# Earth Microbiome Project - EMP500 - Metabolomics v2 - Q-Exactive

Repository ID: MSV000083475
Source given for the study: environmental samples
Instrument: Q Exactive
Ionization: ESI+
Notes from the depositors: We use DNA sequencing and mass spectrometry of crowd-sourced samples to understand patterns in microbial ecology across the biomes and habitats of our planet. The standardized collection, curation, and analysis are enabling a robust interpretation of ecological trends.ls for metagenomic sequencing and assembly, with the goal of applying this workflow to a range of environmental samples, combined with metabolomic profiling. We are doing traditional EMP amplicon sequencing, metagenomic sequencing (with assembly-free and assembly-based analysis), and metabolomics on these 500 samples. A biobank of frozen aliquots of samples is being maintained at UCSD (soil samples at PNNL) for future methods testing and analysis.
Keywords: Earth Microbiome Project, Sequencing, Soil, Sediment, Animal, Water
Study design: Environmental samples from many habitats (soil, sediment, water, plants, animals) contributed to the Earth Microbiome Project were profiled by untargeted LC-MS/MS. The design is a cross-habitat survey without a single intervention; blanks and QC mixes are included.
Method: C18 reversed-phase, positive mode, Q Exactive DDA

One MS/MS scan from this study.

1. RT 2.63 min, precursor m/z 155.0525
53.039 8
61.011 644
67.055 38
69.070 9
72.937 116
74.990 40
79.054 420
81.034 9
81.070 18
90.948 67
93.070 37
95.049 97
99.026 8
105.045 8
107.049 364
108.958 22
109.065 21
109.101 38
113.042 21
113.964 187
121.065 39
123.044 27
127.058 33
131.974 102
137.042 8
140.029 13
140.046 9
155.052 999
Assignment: Ion C8H11OS+, likely [M+H]+ of C8H10OS; structure open.
Assigned peaks: 155.052 C8H11OS+ (precursor); 127.058 C7H11S+ (loss of CO); 121.065 C8H9O+ (loss of H2S); 107.049 C7H7O+ (loss of CH4S); 95.049 C6H7O+ (loss of C2H4S); 93.070 C7H9+ (loss of CH2OS); 79.054 C6H7+ (loss of C2H4OS); 74.990 C2H3OS+ (loss of C6H8); 67.055 C5H7+ (loss of C3H4OS); 61.011 C2H5S+ (loss of C6H6O)
